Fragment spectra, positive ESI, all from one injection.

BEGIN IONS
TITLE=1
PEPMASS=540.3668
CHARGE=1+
120.0793 23 C8H10N+
133.0989 3
161.1342 4
163.1105 4
166.0847 37 C9H12NO2+
167.0865 6
169.1012 3
171.1358 6 C10H19O2+
175.1477 3
201.1592 4
211.1465 3
215.1787 5 C16H23+
225.1646 6 C17H21+
227.1965 4 C14H27O2+
239.1780 4 C18H23+
248.1311 3
321.2584 5
339.2640 13 C24H35O+
504.2813 4
504.3481 100 C33H46NO3+
505.3492 32
506.3521 5
522.3561 47 C33H48NO4+
523.3619 26
524.3622 6
537.2729 6
537.3231 5
538.2709 4
END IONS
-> [M+H]+ of C33H49NO5: Phe-DCA, CC(CCC(=O)NC(Cc1ccccc1)C(=O)O)C1CCC2C3CCC4CC(O)CCC4(C)C3CC(O)C12C, or an isomer much like it. Likely class: Steroids and steroid derivatives. (p = 0.91). Retention 330 s.

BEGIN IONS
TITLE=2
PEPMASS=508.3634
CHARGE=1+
89.0591 6
125.0920 6
133.0995 5 C10H13+
145.0965 10
147.1179 4
159.1128 6
171.1359 32 C10H19O2+
173.1276 8
200.1267 6 C10H18NO3+
213.1613 11 C16H21+
227.1812 4
241.1970 5
253.1903 8 C19H25+
361.2846 6 C27H37+
375.2573 5
379.2999 22
380.3015 6
454.3302 100 C29H44NO3+
455.3349 39
456.3436 4
472.3445 69
473.3494 28
474.3524 8
490.3513 12 C29H48NO5+
491.3586 4
505.2363 8
505.3479 4
508.3607 5 precursor
END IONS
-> Ion C29H50NO6+, likely [M+H]+ of C29H49NO6; structure open. (p = 0.95). Retention 297 s.

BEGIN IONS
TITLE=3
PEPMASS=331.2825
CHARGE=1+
75.0394 5
81.0685 24 C6H9+
83.0835 16 C6H11+
84.0888 7
85.1013 14 C6H13+
86.0996 6
91.0515 6
95.0666 7
95.0824 5
109.1003 20 C8H13+
121.0999 10
125.1323 8
137.0967 6
137.1361 8
179.1720 5
205.1239 8
221.2173 6
234.1487 7
239.1331 7
239.2356 93 C16H31O+
240.2417 24
257.2412 8
275.2594 8
294.3002 7
313.2738 100 C19H37O3+
314.2816 17
329.2443 26
331.2843 12 precursor
END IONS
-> C19H38O4, [M+H]+: MG 16:0 or an isomer (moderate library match). The spectrum does not separate it from Ceratodictyol. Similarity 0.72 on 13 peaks. Retention 429 s.

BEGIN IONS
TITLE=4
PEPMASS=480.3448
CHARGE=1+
83.0816 1
86.0938 5
87.0985 1
95.0846 2 C7H11+
104.1045 24 C5H14NO+
105.1074 3
121.0989 1
124.9980 14 C2H6O4P+
146.0997 1
166.0635 1
181.0246 10 C5H10O5P+
184.0714 23 C5H15NO4P+
185.0757 2
203.1076 1
216.0531 1
227.1966 1 C14H27O2+
240.0994 7
339.2885 11 C21H39O3+
340.2910 2
419.2358 2
420.2534 1
425.3394 2 C22H50O5P+
427.3402 1
433.2047 1
443.3480 1
462.2960 2
463.3133 1 C24H48O6P+
480.3445 100 precursor
END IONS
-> Ion C24H51NO6P+, likely [M+H]+ of C24H50NO6P; structure open. (p = 0.94). Retention 359 s.

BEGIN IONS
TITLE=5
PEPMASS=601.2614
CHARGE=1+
133.0820 3
168.1044 2
212.0929 1
212.1317 2
225.1007 3
226.1073 2
227.1151 4
239.1188 3
243.1116 5 C14H15N2O2+
244.1146 2
254.1160 2
257.1714 4
271.1425 7 C16H19N2O2+
284.1172 2
285.1229 8
286.1256 4
297.1272 1
299.1380 100
300.1404 27
301.1200 4
301.1541 10
302.1619 2
303.1347 18
304.1343 5
345.2245 1
598.3236 2
599.3218 1
601.2624 7 precursor
END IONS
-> Ion formula C33H37N4O7+; adduct and structure open. Likely class: Tetrapyrroles and derivatives. (p = 0.95). Retention 273 s.

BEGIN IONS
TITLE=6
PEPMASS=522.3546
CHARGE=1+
86.0950 3 C5H12N+
89.0569 3
104.1046 21 C5H14NO+
105.1066 2
119.0820 2
124.9974 5 C2H6O4P+
135.1123 2
173.1322 1
184.0718 52 C5H15NO4P+
185.0786 3 C9H13O4+
203.1779 5
227.1965 2
263.2014 1
339.2913 2
341.2988 2
343.2228 1
403.2425 3
443.2565 3
463.2644 3
464.2684 2
465.2518 2
487.4025 1
504.3432 5 C26H51NO6P+
505.3520 2
519.2963 1
519.8181 1
520.3423 1
522.3534 100 precursor
END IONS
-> C26H52NO7P, [M+H]+: LPC 18:1 or an isomer (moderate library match). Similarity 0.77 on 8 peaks. Retention 360 s.

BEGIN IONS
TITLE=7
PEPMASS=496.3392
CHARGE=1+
86.0943 2 C5H12N+
104.1045 17 C5H14NO+
105.1069 1
124.9970 5 C2H6O4P+
166.0612 1 C5H13NO3P+
184.0712 48 C5H15NO4P+
185.0737 3
186.0767 1
258.1082 2
313.2719 2 C19H37O3+
355.2622 1
478.3277 4 C24H49NO6P+
479.3346 1
496.3390 100 precursor
END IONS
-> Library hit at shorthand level: LPC 16:0 | C24H50NO7P | [M+H]+. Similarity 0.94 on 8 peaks. Retention 348 s.

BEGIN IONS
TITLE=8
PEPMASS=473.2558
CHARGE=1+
83.0475 2
121.1010 2 C9H13+
133.0987 2 C10H13+
135.1101 4
147.1129 2
149.1298 8 C11H17+
159.1145 2 C12H15+
161.1297 4 C12H17+
163.1486 3 C12H19+
173.1263 2
175.1483 3
181.1211 3 C11H17O2+
195.1368 6 C12H19O2+
211.0396 2
217.1898 2
221.1561 3 C11H25O2S+
242.9428 2
243.2093 2
247.1731 2 C13H27O2S+
275.1971 5 C18H27O2+
300.1607 2
307.1512 2
357.2014 2
357.2771 100 C21H41O2S+
358.2790 11
359.2815 4
375.2868 12
471.3082 2
END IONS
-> Tentative: Ursodeoxycholic acid 3-sulfate (C24H40O7S, [M+H]+), C1(OS(=O)(=O)O)CCC2(C)C(C1)CC(O)C1C2CCC2(C)C(C(C)CCC(=O)O)CCC12, or a close isomer. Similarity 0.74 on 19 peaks. Retention 266 s.

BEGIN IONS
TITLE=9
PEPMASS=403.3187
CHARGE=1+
129.0891 9 C7H13O2+
133.1014 5 C10H13+
135.1136 6
145.0978 9
147.1164 7 C11H15+
159.1096 4
162.1132 5
173.1315 5 C13H17+
175.1467 5 C13H19+
183.1162 5 C14H15+
217.1180 6
227.1661 4
239.1761 4
253.1904 6
255.2100 4 C19H27+
257.1826 5
275.1999 6 C18H27O2+
281.1512 5
303.1702 8
342.2368 6
349.2907 6
367.3068 9
381.1972 5
385.3066 100 C26H41O2+
386.3132 20
400.7422 4
401.3586 10
403.3199 43 precursor
END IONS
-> Ion formula C26H43O3+; adduct and structure open. (p = 0.97). Retention 273 s.

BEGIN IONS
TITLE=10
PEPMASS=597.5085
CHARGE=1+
83.0828 7
89.0573 8
97.0982 9
109.0998 5 C8H13+
111.1160 10 C8H15+
125.1292 10
133.0823 12
139.1461 7 C10H19+
153.1241 5
161.1303 6 C12H17+
165.1278 5 C11H17O+
175.1452 9 C13H19+
177.1071 7
179.1412 5 C12H19O+
181.1566 5 C12H21O+
183.1348 6 C11H19O2+
185.1537 6 C11H21O2+
199.1667 6 C12H23O2+
211.1657 7 C13H23O2+
225.1812 6 C14H25O2+
227.1977 7 C14H27O2+
245.2240 20 C18H29+
263.2354 74 C18H31O+
264.2382 12
281.2450 100 C18H33O2+
282.2499 20
595.3448 6
595.6843 6
END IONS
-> Ion formula C36H69O6+; adduct and structure open. (p = 0.99). Retention 365 s.

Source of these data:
Organism or sample type: Homo sapiens
Instrument: maXis
Study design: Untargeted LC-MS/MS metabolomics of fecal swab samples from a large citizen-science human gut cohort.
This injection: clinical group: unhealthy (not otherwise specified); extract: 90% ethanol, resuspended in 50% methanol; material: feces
Project: AmericanGut3K dataset
